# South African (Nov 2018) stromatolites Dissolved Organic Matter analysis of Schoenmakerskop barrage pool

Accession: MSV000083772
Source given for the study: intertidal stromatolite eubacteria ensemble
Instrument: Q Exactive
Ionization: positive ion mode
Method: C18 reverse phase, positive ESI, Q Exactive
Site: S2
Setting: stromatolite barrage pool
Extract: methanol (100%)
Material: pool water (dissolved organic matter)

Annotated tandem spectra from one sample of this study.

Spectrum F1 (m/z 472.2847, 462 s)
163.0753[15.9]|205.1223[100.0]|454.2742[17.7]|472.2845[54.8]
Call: C31H38NO3+; most likely C31H37NO3 as [M+H]+. No structure assigned. Class: Benzene and substituted derivatives.
Assigned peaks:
  m/z 163.0753 C10H11O2+
  m/z 205.1223 C13H17O2+
  m/z 454.2742 C31H36NO2+ loss of H2O
  m/z 472.2845 precursor

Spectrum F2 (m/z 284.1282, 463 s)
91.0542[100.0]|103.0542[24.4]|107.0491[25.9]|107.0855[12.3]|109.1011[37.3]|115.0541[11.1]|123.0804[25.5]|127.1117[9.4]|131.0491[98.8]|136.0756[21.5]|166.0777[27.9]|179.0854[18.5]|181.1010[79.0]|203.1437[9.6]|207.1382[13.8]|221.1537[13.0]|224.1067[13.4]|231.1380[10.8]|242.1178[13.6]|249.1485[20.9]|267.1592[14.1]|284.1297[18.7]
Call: C17H18NO3+; most likely C17H17NO3 as [M+H]+. No structure assigned.
Assigned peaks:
  m/z 91.0542 C7H7+ loss of C10H11NO3
  m/z 103.0542 C8H7+ loss of C9H11NO3
  m/z 107.0491 C7H7O+ loss of C10H11NO2
  m/z 107.0855 C8H11+ loss of C9H7NO3
  m/z 109.1011 C8H13+ loss of C9H5NO3
  m/z 115.0541 C9H7+ loss of C8H11NO3
  m/z 123.0804 C8H11O+ loss of C9H7NO2
  m/z 131.0491 C9H7O+ loss of C8H11NO2
  m/z 136.0756 C8H10NO+ loss of C9H8O2
  m/z 166.0777 C13H10+•
  m/z 179.0854 C14H11+ loss of C3H7NO3
  m/z 181.1010 C14H13+ loss of C3H5NO3
  m/z 224.1067 C15H14NO+ loss of C2H4O2
  m/z 242.1178 C15H16NO2+ loss of C2H2O
  m/z 284.1297 precursor

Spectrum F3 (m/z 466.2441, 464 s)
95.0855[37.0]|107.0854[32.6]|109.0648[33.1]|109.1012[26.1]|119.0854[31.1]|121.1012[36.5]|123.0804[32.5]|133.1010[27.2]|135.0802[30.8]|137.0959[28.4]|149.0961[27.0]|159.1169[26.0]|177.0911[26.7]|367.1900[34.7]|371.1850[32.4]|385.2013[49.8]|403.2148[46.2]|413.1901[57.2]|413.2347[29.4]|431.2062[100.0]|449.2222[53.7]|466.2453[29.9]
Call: C24H36NO8+; most likely C24H32O8 as [M+NH4]+. No structure assigned.
Assigned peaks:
  m/z 95.0855 C7H11+
  m/z 107.0854 C8H11+
  m/z 109.0648 C7H9O+
  m/z 109.1012 C8H13+
  m/z 119.0854 C9H11+
  m/z 121.1012 C9H13+
  m/z 123.0804 C8H11O+
  m/z 133.1010 C10H13+
  m/z 135.0802 C9H11O+
  m/z 137.0959 C9H13O+
  m/z 149.0961 C10H13O+
  m/z 159.1169 C12H15+
  m/z 177.0911 C11H13O2+
  m/z 367.1900 C23H27O4+ loss of CH9NO4
  m/z 371.1850 C22H27O5+ loss of C2H9NO3
  m/z 385.2013 C23H29O5+ loss of CH7NO3
  m/z 431.2062 C24H31O7+ loss of H2O + NH3
  m/z 466.2453 precursor

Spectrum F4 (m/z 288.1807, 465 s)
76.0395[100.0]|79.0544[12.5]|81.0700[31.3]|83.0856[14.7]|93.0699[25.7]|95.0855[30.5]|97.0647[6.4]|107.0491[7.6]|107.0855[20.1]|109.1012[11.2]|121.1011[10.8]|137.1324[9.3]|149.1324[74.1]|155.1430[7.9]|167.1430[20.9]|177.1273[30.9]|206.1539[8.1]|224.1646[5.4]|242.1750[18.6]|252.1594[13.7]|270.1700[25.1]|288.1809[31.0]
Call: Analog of 3-hydroxyundecanoyl glycine (CCCCCCCCC(O)CC(=O)NCC(=O)O); mass difference +27.9949, +CO. So [M+H]+ of C14H25NO5. The scaffold is a hypothesis.
Assigned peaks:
  m/z 76.0395 C2H6NO2+
  m/z 79.0544 C6H7+
  m/z 81.0700 C6H9+
  m/z 83.0856 C6H11+
  m/z 93.0699 C7H9+ loss of C7H17NO5
  m/z 95.0855 C7H11+ loss of C7H15NO5
  m/z 97.0647 C6H9O+ loss of C8H17NO4
  m/z 107.0491 C7H7O+ loss of C7H19NO4
  m/z 107.0855 C8H11+ loss of C6H15NO5
  m/z 109.1012 C8H13+ loss of C6H13NO5
  m/z 121.1011 C9H13+ loss of C5H13NO5
  m/z 149.1324 C11H17+ loss of C3H9NO5
  m/z 167.1430 C11H19O+ loss of C3H7NO4
  m/z 177.1273 C12H17O+ loss of C2H9NO4
  m/z 224.1646 C13H22NO2+ loss of CH2O2 + H2O
  m/z 242.1750 C13H24NO3+ loss of CH2O2
  m/z 270.1700 C14H24NO4+ loss of H2O
  m/z 288.1809 precursor

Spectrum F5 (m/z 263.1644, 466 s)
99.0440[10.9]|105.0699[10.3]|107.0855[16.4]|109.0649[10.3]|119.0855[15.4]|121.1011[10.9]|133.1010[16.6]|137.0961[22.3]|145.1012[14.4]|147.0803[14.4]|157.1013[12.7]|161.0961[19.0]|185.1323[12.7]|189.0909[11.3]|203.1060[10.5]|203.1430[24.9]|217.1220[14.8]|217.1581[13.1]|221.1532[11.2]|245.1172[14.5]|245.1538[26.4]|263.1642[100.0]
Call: Level 3: related to the [M+H-H2O]+ ion of artemisinin, CC1CCC2C(C)C(=O)OC3OC4(C)CCC1C32OO4, with +CH2 -O (-1.9793 Da). That gives C16H23O3+. The link is tentative.
Assigned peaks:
  m/z 99.0440 C5H7O2+ loss of C11H16O
  m/z 105.0699 C8H9+ loss of C8H14O3
  m/z 107.0855 C8H11+ loss of C8H12O3
  m/z 109.0649 C7H9O+ loss of C9H14O2
  m/z 119.0855 C9H11+ loss of C7H12O3
  m/z 121.1011 C9H13+ loss of C7H10O3
  m/z 133.1010 C10H13+ loss of C6H10O3
  m/z 145.1012 C11H13+ loss of C5H10O3
  m/z 147.0803 C10H11O+ loss of C6H12O2
  m/z 157.1013 C12H13+ loss of C4H10O3
  m/z 161.0961 C11H13O+ loss of C5H10O2
  m/z 185.1323 C14H17+ loss of C2H6O3
  m/z 189.0909 C12H13O2+ loss of C4H10O
  m/z 203.1430 C14H19O+ loss of C2H4O2
  m/z 217.1581 C15H21O+ loss of CH2O2
  m/z 245.1538 C16H21O2+ loss of H2O
  m/z 263.1642 precursor

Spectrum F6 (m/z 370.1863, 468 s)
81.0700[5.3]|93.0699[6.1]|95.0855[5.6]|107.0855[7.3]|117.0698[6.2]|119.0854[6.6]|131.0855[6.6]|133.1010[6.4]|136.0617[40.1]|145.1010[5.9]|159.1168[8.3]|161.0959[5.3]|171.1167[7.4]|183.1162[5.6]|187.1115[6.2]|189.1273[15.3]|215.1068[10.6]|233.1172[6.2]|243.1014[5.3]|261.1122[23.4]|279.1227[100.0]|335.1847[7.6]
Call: C18H28NO7+; most likely C18H24O7 as [M+NH4]+. No structure assigned.
Assigned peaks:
  m/z 81.0700 C6H9+
  m/z 93.0699 C7H9+
  m/z 95.0855 C7H11+
  m/z 107.0855 C8H11+
  m/z 117.0698 C9H9+
  m/z 119.0854 C9H11+
  m/z 131.0855 C10H11+
  m/z 133.1010 C10H13+
  m/z 145.1010 C11H13+
  m/z 159.1168 C12H15+
  m/z 161.0959 C11H13O+
  m/z 171.1167 C13H15+ loss of C5H13NO7
  m/z 183.1162 C14H15+ loss of C4H13NO7
  m/z 187.1115 C13H15O+ loss of C5H13NO6
  m/z 189.1273 C13H17O+ loss of C5H11NO6
  m/z 233.1172 C14H17O3+ loss of C4H11NO4
  m/z 243.1014 C15H15O3+ loss of C3H13NO4
  m/z 261.1122 C15H17O4+ loss of C3H11NO3
  m/z 279.1227 C15H19O5+ loss of C3H9NO2

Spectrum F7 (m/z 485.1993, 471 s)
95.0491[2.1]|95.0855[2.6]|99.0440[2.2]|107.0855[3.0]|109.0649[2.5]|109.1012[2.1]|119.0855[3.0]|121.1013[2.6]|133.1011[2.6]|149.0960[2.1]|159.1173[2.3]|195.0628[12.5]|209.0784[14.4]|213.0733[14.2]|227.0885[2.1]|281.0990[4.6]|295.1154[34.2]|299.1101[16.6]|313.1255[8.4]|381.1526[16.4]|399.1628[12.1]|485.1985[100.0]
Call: C21H34NaO11+; most likely C21H34O11 as [M+Na]+. No structure assigned. Class: Carboxylic acids and derivatives.
Assigned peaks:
  m/z 95.0491 C6H7O+
  m/z 95.0855 C7H11+
  m/z 99.0440 C5H7O2+
  m/z 107.0855 C8H11+
  m/z 109.0649 C7H9O+
  m/z 109.1012 C8H13+
  m/z 119.0855 C9H11+
  m/z 121.1013 C9H13+
  m/z 133.1011 C10H13+
  m/z 149.0960 C10H13O+
  m/z 159.1173 C12H15+
  m/z 195.0628 C8H12NaO4+
  m/z 209.0784 C9H14NaO4+
  m/z 213.0733 C8H14NaO5+
  m/z 227.0885 C9H16NaO5+
  m/z 281.0990 C12H18NaO6+
  m/z 295.1154 C13H20NaO6+ loss of C8H14O5
  m/z 299.1101 C12H20NaO7+ loss of C9H14O4
  m/z 313.1255 C13H22NaO7+ loss of C8H12O4
  m/z 381.1526 C17H26NaO8+ loss of C4H8O3
  m/z 399.1628 C17H28NaO9+ loss of C4H6O2
  m/z 485.1985 precursor
Chance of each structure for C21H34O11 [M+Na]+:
  COC(=O)CC(C)OC(=O)CC(C)OC(=O)CC(C)OC(=O)CC(C)OC(=O)CC(C)O (in silico) (23%)
  other (77%)

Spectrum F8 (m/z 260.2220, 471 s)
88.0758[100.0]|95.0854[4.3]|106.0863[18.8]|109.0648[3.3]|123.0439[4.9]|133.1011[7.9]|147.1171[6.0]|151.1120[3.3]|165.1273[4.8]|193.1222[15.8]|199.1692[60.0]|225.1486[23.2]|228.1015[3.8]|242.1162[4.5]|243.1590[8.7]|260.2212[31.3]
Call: C14H30NO3+; most likely C14H29NO3 as [M+H]+. No structure assigned. Class: Fatty Acyls.
Assigned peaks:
  m/z 88.0758 C4H10NO+ loss of C10H20O2
  m/z 95.0854 C7H11+ loss of C7H19NO3
  m/z 106.0863 C4H12NO2+ loss of C10H18O
  m/z 133.1011 C10H13+ loss of C4H17NO3
  m/z 147.1171 C11H15+ loss of C3H15NO3
  m/z 165.1273 C11H17O+ loss of C3H13NO2
  m/z 199.1692 C12H23O2+ loss of C2H7NO
  m/z 260.2212 precursor
Chance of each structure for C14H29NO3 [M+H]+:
  N,N-bis(2-hydroxyethyl)decanamide, CCCCCCCCCC(=O)N(CCO)CCO (37%)
  2-(2-hydroxyethylamino)ethyl decanoate, CCCCCCCCCC(=O)OCCNCCO (8%)
  other (55%)

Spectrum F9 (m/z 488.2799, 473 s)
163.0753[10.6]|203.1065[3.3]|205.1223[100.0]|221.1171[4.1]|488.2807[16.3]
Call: Ion formula probably C31H38NO4+.
Assigned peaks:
  m/z 163.0753 C10H11O2+
  m/z 205.1223 C13H17O2+
  m/z 221.1171 C13H17O3+
  m/z 488.2807 precursor

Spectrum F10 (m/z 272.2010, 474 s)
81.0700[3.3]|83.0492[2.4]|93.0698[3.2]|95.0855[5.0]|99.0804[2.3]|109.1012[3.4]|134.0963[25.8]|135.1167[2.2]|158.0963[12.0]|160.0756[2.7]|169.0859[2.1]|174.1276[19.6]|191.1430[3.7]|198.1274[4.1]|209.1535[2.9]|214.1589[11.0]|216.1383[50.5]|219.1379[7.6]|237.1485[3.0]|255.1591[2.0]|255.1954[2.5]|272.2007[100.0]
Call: C18H26NO+; most likely C18H25NO as [M+H]+. No structure assigned.
Assigned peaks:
  m/z 81.0700 C6H9+ loss of C12H17NO
  m/z 83.0492 C5H7O+ loss of C13H19N
  m/z 93.0698 C7H9+ loss of C11H17NO
  m/z 95.0855 C7H11+ loss of C11H15NO
  m/z 99.0804 C6H11O+ loss of C12H15N
  m/z 109.1012 C8H13+ loss of C10H13NO
  m/z 134.0963 C9H12N+ loss of C9H14O
  m/z 135.1167 C10H15+ loss of C8H11NO
  m/z 158.0963 C11H12N+ loss of C7H14O
  m/z 160.0756 C10H10NO+ loss of C8H16
  m/z 174.1276 C12H16N+ loss of C6H10O
  m/z 191.1430 C13H19O+ loss of C5H7N
  m/z 198.1274 C14H16N+ loss of C4H10O
  m/z 214.1589 C15H20N+ loss of C3H6O
  m/z 216.1383 C14H18NO+ loss of C4H8
  m/z 272.2007 precursor

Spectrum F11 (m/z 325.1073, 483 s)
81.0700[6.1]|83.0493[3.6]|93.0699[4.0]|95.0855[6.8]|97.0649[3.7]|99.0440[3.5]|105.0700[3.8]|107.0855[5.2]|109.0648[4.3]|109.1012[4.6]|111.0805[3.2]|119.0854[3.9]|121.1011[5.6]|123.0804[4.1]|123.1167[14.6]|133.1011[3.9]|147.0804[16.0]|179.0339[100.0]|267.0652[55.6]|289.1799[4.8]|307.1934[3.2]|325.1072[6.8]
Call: C19H17O5+; most likely C19H16O5 as [M+H]+. No structure assigned.
Assigned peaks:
  m/z 81.0700 C6H9+
  m/z 95.0855 C7H11+
  m/z 107.0855 C8H11+
  m/z 109.0648 C7H9O+
  m/z 123.0804 C8H11O+
  m/z 147.0804 C10H11O+ loss of C9H6O4
  m/z 179.0339 C9H7O4+ loss of C10H10O
  m/z 267.0652 C16H11O4+ loss of C3H6O
  m/z 325.1072 precursor
Chance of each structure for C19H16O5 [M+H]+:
  6-hydroxywarfarin, CC(=O)CC(c1ccccc1)c1c(O)c2cc(O)ccc2oc1=O (9%)
  7-Hydroxywarfarin, CC(=O)CC(c1ccccc1)c1c(O)c2ccc(O)cc2oc1=O (7%)
  R-8-Hydroxywarfarin, CC(=O)CC(c1ccccc1)c1c(O)c2cccc(O)c2oc1=O (7%)
  other (77%)

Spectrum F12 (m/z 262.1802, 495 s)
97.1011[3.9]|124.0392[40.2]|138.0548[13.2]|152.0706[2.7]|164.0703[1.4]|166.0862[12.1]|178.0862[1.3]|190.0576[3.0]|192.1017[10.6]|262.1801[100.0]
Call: Composition C16H24NO2+; not identified further.
Assigned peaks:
  m/z 97.1011 C7H13+ loss of C9H11NO2
  m/z 124.0392 C6H6NO2+ loss of C10H18
  m/z 138.0548 C7H8NO2+ loss of C9H16
  m/z 152.0706 C8H10NO2+ loss of C8H14
  m/z 166.0862 C9H12NO2+ loss of C7H12
  m/z 192.1017 C11H14NO2+ loss of C5H10
  m/z 262.1801 precursor

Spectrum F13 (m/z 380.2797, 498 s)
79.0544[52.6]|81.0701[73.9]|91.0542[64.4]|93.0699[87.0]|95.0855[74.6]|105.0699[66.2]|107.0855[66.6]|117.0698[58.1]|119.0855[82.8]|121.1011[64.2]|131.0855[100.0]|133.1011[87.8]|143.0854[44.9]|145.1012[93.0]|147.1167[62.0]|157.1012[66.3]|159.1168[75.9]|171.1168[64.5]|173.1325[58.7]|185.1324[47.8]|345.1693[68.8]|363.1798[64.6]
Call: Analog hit: 7-hydroxy-1,4a-dimethyl-9-oxo-7-propan-2-yl-2,3,4,4b,5,6,10,10a-octahydrophenanthrene-1-carboxylic acid | CC(C)C1(O)C=C2C(=O)CC3C(C)(C(=O)O)CCCC3(C)C2CC1 | [M+NH4]+ | delta +28.0313 | +C2H4. Likely C22H34O4, observed as [M+NH4]+. The link is tentative.
Assigned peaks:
  m/z 79.0544 C6H7+
  m/z 81.0701 C6H9+
  m/z 91.0542 C7H7+
  m/z 93.0699 C7H9+
  m/z 95.0855 C7H11+
  m/z 105.0699 C8H9+
  m/z 107.0855 C8H11+
  m/z 117.0698 C9H9+
  m/z 119.0855 C9H11+
  m/z 121.1011 C9H13+
  m/z 131.0855 C10H11+
  m/z 133.1011 C10H13+
  m/z 143.0854 C11H11+
  m/z 145.1012 C11H13+
  m/z 147.1167 C11H15+
  m/z 157.1012 C12H13+
  m/z 159.1168 C12H15+
  m/z 171.1168 C13H15+
  m/z 173.1325 C13H17+
  m/z 185.1324 C14H17+ loss of C8H21NO4

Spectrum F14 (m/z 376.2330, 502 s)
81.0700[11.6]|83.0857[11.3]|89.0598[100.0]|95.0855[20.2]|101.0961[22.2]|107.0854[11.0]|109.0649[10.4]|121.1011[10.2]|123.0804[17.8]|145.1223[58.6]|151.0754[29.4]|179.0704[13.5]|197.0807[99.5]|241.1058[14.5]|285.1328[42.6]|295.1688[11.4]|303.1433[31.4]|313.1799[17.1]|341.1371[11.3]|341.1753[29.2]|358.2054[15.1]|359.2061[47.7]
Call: C18H34NO7+; most likely C18H30O7 as [M+NH4]+. No structure assigned.
Assigned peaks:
  m/z 81.0700 C6H9+
  m/z 83.0857 C6H11+
  m/z 89.0598 C4H9O2+
  m/z 95.0855 C7H11+
  m/z 101.0961 C6H13O+
  m/z 107.0854 C8H11+
  m/z 109.0649 C7H9O+
  m/z 121.1011 C9H13+
  m/z 123.0804 C8H11O+
  m/z 145.1223 C8H17O2+
  m/z 151.0754 C9H11O2+
  m/z 179.0704 C10H11O3+ loss of C8H23NO4
  m/z 197.0807 C10H13O4+ loss of C8H21NO3
  m/z 303.1433 C14H23O7+ loss of C4H11N
  m/z 359.2061 C18H31O7+ loss of NH3

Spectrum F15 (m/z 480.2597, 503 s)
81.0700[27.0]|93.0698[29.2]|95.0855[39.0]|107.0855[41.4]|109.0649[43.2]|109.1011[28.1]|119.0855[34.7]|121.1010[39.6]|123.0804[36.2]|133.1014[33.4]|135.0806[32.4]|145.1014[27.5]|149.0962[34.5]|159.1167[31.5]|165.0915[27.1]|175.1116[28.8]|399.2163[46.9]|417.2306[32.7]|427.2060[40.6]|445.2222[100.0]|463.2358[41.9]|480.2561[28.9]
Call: C25H38NO8+; most likely C25H34O8 as [M+NH4]+. No structure assigned.
Assigned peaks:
  m/z 81.0700 C6H9+
  m/z 93.0698 C7H9+
  m/z 95.0855 C7H11+
  m/z 107.0855 C8H11+
  m/z 109.0649 C7H9O+
  m/z 109.1011 C8H13+
  m/z 119.0855 C9H11+
  m/z 121.1010 C9H13+
  m/z 123.0804 C8H11O+
  m/z 133.1014 C10H13+
  m/z 135.0806 C9H11O+
  m/z 145.1014 C11H13+
  m/z 149.0962 C10H13O+
  m/z 159.1167 C12H15+
  m/z 165.0915 C10H13O2+
  m/z 175.1116 C12H15O+
  m/z 399.2163 C24H31O5+ loss of CH7NO3
  m/z 445.2222 C25H33O7+ loss of H2O + NH3
  m/z 480.2561 precursor

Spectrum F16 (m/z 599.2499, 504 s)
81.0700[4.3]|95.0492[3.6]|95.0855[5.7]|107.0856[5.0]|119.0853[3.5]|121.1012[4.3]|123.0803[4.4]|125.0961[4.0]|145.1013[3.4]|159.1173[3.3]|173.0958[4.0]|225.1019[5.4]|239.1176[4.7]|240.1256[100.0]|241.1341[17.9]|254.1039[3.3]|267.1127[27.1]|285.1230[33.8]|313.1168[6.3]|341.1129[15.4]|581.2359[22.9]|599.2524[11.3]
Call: C33H35N4O7+; most likely C33H34N4O7 as [M+H]+. No structure assigned. Class: Tetrapyrroles and derivatives.
Assigned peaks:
  m/z 81.0700 C6H9+
  m/z 95.0855 C7H11+
  m/z 107.0856 C8H11+
  m/z 121.1012 C9H13+
  m/z 123.0803 C8H11O+
  m/z 225.1019 C14H13N2O+
  m/z 239.1176 C15H15N2O+
  m/z 240.1256 C15H16N2O+•
  m/z 241.1341 C15H17N2O+
  m/z 267.1127 C16H15N2O2+
  m/z 285.1230 C16H17N2O3+
  m/z 341.1129 C18H17N2O5+
  m/z 599.2524 precursor
Chance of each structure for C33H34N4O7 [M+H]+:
  C=CC1=C(C)C(=Cc2[nH]c(C(=O)c3[nH]c(C=C4NC(=O)C(C)=C4CCC(=O)O)c(CCC(=O)O)c3C)c(C)c2C=C)NC1=O (7%)
  C=CC1=C(C)C(=O)NC1=Cc1[nH]c(C(=O)c2[nH]c(C=C3NC(=O)C(C)=C3CCC(=O)O)c(CCC(=O)O)c2C)c(C=C)c1C (7%)
  C=CC1=C(C)C(=Cc2[nH]c(C(=O)c3[nH]c(C=C4NC(=O)C(C)=C4C=C)c(C)c3CCC(=O)O)c(CCC(=O)O)c2C)NC1=O (3%)
  other (83%)

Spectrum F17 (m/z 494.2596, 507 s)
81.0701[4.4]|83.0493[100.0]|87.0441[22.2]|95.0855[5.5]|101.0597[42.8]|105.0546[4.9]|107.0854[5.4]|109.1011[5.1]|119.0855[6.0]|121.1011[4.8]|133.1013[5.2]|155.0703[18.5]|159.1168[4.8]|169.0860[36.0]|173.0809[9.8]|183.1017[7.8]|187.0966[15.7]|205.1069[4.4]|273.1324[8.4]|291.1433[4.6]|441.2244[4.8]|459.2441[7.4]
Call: C22H40NO11+; most likely C22H36O11 as [M+NH4]+. No structure assigned. Class: Carboxylic acids and derivatives.
Assigned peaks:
  m/z 81.0701 C6H9+
  m/z 83.0493 C5H7O+
  m/z 87.0441 C4H7O2+
  m/z 95.0855 C7H11+
  m/z 101.0597 C5H9O2+
  m/z 105.0546 C4H9O3+
  m/z 107.0854 C8H11+
  m/z 109.1011 C8H13+
  m/z 119.0855 C9H11+
  m/z 121.1011 C9H13+
  m/z 133.1013 C10H13+
  m/z 155.0703 C8H11O3+
  m/z 159.1168 C12H15+
  m/z 169.0860 C9H13O3+
  m/z 173.0809 C8H13O4+
  m/z 183.1017 C10H15O3+
  m/z 187.0966 C9H15O4+
  m/z 205.1069 C9H17O5+
  m/z 273.1324 C13H21O6+
  m/z 291.1433 C13H23O7+

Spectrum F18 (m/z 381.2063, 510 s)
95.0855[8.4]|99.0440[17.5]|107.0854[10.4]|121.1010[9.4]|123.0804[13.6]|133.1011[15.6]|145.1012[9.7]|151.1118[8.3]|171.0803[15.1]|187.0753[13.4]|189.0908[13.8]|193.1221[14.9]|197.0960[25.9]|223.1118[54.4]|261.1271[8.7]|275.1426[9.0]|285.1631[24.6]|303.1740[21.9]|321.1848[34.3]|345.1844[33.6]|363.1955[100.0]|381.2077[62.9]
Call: Composition C24H29O4+; not identified further.
Assigned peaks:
  m/z 95.0855 C7H11+
  m/z 99.0440 C5H7O2+
  m/z 107.0854 C8H11+
  m/z 121.1010 C9H13+
  m/z 123.0804 C8H11O+
  m/z 133.1011 C10H13+
  m/z 145.1012 C11H13+
  m/z 151.1118 C10H15O+
  m/z 171.0803 C12H11O+
  m/z 187.0753 C12H11O2+ loss of C12H18O2
  m/z 189.0908 C12H13O2+ loss of C12H16O2
  m/z 193.1221 C12H17O2+ loss of C12H12O2
  m/z 197.0960 C14H13O+ loss of C10H16O3
  m/z 223.1118 C16H15O+ loss of C8H14O3
  m/z 261.1271 C19H17O+ loss of C5H12O3
  m/z 275.1426 C20H19O+ loss of C4H10O3
  m/z 285.1631 C22H21+ loss of C2H8O4
  m/z 303.1740 C22H23O+ loss of C2H6O3
  m/z 321.1848 C22H25O2+ loss of C2H4O2
  m/z 345.1844 C24H25O2+ loss of 2 H2O
  m/z 363.1955 C24H27O3+ loss of H2O
  m/z 381.2077 precursor

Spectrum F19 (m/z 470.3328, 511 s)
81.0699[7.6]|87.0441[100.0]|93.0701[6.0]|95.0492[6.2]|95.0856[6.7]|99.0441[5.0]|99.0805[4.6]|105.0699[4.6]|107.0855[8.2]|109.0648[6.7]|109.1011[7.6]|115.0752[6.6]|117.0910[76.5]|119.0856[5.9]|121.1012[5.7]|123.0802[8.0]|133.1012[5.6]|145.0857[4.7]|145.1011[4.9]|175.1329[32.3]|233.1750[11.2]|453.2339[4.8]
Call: C22H48NO9+; most likely C22H44O9 as [M+NH4]+. No structure assigned. Class: Organooxygen compounds.
Assigned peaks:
  m/z 81.0699 C6H9+
  m/z 87.0441 C4H7O2+
  m/z 93.0701 C7H9+
  m/z 95.0492 C6H7O+
  m/z 95.0856 C7H11+
  m/z 99.0441 C5H7O2+
  m/z 99.0805 C6H11O+
  m/z 105.0699 C8H9+
  m/z 107.0855 C8H11+
  m/z 109.0648 C7H9O+
  m/z 109.1011 C8H13+
  m/z 115.0752 C6H11O2+
  m/z 117.0910 C6H13O2+
  m/z 119.0856 C9H11+
  m/z 121.1012 C9H13+
  m/z 123.0802 C8H11O+
  m/z 133.1012 C10H13+
  m/z 145.0857 C7H13O3+
  m/z 145.1011 C11H13+
  m/z 175.1329 C9H19O3+
  m/z 233.1750 C12H25O4+

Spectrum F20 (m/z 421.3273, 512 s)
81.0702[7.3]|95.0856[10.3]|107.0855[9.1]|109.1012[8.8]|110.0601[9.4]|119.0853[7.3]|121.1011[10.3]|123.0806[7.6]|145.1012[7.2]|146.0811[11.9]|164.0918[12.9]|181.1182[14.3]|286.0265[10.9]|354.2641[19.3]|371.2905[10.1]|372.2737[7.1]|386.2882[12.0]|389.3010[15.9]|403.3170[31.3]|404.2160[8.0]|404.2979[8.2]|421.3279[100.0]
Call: C21H45N2O6+; most likely C21H44N2O6 as [M+H]+. No structure assigned.
Assigned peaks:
  m/z 81.0702 C6H9+
  m/z 95.0856 C7H11+
  m/z 107.0855 C8H11+
  m/z 109.1012 C8H13+
  m/z 110.0601 C6H8NO+
  m/z 119.0853 C9H11+
  m/z 121.1011 C9H13+
  m/z 123.0806 C8H11O+
  m/z 145.1012 C11H13+
  m/z 146.0811 C6H12NO3+
  m/z 164.0918 C6H14NO4+
  m/z 181.1182 C6H17N2O4+
  m/z 354.2641 C20H36NO4+ loss of CH9NO2
  m/z 371.2905 C20H39N2O4+ loss of CH6O2
  m/z 372.2737 C20H38NO5+ loss of CH7NO
  m/z 389.3010 C20H41N2O5+ loss of CH4O
  m/z 403.3170 C21H43N2O5+ loss of H2O
  m/z 421.3279 precursor

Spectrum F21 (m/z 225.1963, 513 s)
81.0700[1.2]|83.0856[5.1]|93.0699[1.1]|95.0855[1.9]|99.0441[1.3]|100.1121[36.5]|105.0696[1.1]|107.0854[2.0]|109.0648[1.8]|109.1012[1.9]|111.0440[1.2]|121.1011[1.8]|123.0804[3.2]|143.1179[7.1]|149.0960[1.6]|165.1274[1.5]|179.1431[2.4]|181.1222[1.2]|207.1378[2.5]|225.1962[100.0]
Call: Dicyclohexylurea, O=C(NC1CCCCC1)NC1CCCCC1; C13H24N2O, [M+H]+. No standard was run.
Assigned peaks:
  m/z 83.0856 C6H11+ (piece *C1CCCCC1)
  m/z 95.0855 C7H11+ loss of C6H14N2O
  m/z 100.1121 C6H14N+ (piece *NC1CCCCC1)
  m/z 107.0854 C8H11+ loss of C5H14N2O
  m/z 109.0648 C7H9O+ loss of C6H16N2
  m/z 109.1012 C8H13+ loss of C5H12N2O
  m/z 121.1011 C9H13+ loss of C4H12N2O
  m/z 123.0804 C8H11O+ loss of C5H14N2
  m/z 143.1179 C7H15N2O+ (piece *NC(=O)NC1CCCCC1)
  m/z 165.1274 C11H17O+ loss of C2H8N2
  m/z 179.1431 C12H19O+ loss of CH6N2
  m/z 225.1962 precursor
Chance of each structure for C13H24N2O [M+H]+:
  Dicyclohexylurea, O=C(NC1CCCCC1)NC1CCCCC1 (100%)
  other (0%)

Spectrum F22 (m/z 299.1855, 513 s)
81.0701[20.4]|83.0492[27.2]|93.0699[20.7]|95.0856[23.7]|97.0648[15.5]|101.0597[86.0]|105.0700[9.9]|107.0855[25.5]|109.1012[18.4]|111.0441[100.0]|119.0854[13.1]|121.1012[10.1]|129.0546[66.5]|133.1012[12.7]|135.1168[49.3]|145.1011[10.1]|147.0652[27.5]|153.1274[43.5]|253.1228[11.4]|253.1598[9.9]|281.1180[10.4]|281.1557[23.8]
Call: Composition C16H27O5+; not identified further.
Assigned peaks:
  m/z 81.0701 C6H9+
  m/z 83.0492 C5H7O+
  m/z 93.0699 C7H9+
  m/z 95.0856 C7H11+
  m/z 97.0648 C6H9O+
  m/z 101.0597 C5H9O2+ loss of C11H18O3
  m/z 105.0700 C8H9+ loss of C8H18O5
  m/z 107.0855 C8H11+ loss of C8H16O5
  m/z 109.1012 C8H13+ loss of C8H14O5
  m/z 111.0441 C6H7O2+ loss of C10H20O3
  m/z 119.0854 C9H11+ loss of C7H16O5
  m/z 121.1012 C9H13+ loss of C7H14O5
  m/z 129.0546 C6H9O3+ loss of C10H18O2
  m/z 133.1012 C10H13+ loss of C6H14O5
  m/z 135.1168 C10H15+ loss of C6H12O5
  m/z 145.1011 C11H13+ loss of C5H14O5
  m/z 147.0652 C6H11O4+ loss of C10H16O
  m/z 153.1274 C10H17O+ loss of C6H10O4

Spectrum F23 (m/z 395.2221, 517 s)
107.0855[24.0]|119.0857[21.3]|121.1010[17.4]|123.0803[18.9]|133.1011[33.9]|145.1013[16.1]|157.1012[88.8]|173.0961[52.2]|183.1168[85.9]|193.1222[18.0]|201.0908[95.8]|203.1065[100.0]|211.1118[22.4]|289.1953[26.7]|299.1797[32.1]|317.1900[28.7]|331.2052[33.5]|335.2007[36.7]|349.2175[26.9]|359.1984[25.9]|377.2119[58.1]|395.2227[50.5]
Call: Composition C25H31O4+; not identified further.
Assigned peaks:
  m/z 107.0855 C8H11+
  m/z 119.0857 C9H11+
  m/z 121.1010 C9H13+
  m/z 123.0803 C8H11O+
  m/z 133.1011 C10H13+
  m/z 145.1013 C11H13+
  m/z 157.1012 C12H13+
  m/z 173.0961 C12H13O+
  m/z 183.1168 C14H15+
  m/z 193.1222 C12H17O2+
  m/z 201.0908 C13H13O2+ loss of C12H18O2
  m/z 203.1065 C13H15O2+ loss of C12H16O2
  m/z 211.1118 C15H15O+ loss of C10H16O3
  m/z 289.1953 C22H25+ loss of C3H6O4
  m/z 299.1797 C23H23+ loss of C2H8O4
  m/z 317.1900 C23H25O+ loss of C2H6O3
  m/z 331.2052 C24H27O+ loss of CH2O2 + H2O
  m/z 335.2007 C23H27O2+ loss of C2H4O2
  m/z 377.2119 C25H29O3+ loss of H2O
  m/z 395.2227 precursor

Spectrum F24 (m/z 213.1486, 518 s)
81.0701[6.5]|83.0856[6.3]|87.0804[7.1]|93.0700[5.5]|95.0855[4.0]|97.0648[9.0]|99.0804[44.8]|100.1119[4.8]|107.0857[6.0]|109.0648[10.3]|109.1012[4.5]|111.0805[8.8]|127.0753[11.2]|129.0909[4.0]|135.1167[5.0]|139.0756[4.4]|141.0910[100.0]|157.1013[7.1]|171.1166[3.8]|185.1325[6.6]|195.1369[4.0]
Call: Composition C12H21O3+; not identified further.
Assigned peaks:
  m/z 81.0701 C6H9+ loss of C6H12O3
  m/z 83.0856 C6H11+ loss of C6H10O3
  m/z 87.0804 C5H11O+ loss of C7H10O2
  m/z 93.0700 C7H9+ loss of C5H12O3
  m/z 97.0648 C6H9O+ loss of C6H12O2
  m/z 99.0804 C6H11O+ loss of C6H10O2
  m/z 107.0857 C8H11+ loss of C4H10O3
  m/z 109.0648 C7H9O+ loss of C5H12O2
  m/z 109.1012 C8H13+ loss of C4H8O3
  m/z 111.0805 C7H11O+ loss of C5H10O2
  m/z 127.0753 C7H11O2+ loss of C5H10O
  m/z 135.1167 C10H15+ loss of C2H6O3
  m/z 139.0756 C8H11O2+ loss of C4H10O
  m/z 141.0910 C8H13O2+ loss of C4H8O

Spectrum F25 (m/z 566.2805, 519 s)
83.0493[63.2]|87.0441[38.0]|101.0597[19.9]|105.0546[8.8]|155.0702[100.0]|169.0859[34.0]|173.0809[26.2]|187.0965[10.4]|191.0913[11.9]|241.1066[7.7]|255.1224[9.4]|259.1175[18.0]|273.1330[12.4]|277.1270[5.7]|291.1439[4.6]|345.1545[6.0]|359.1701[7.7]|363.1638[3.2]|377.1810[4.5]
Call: C25H44NO13+; most likely C25H40O13 as [M+NH4]+. No structure assigned. Class: Carboxylic acids and derivatives.
Assigned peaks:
  m/z 83.0493 C5H7O+
  m/z 87.0441 C4H7O2+
  m/z 101.0597 C5H9O2+
  m/z 105.0546 C4H9O3+
  m/z 155.0702 C8H11O3+
  m/z 169.0859 C9H13O3+
  m/z 173.0809 C8H13O4+
  m/z 187.0965 C9H15O4+
  m/z 191.0913 C8H15O5+
  m/z 241.1066 C12H17O5+
  m/z 255.1224 C13H19O5+
  m/z 259.1175 C12H19O6+
  m/z 273.1330 C13H21O6+
  m/z 291.1439 C13H23O7+
  m/z 345.1545 C16H25O8+
  m/z 359.1701 C17H27O8+
  m/z 377.1810 C17H29O9+ loss of C8H15NO4
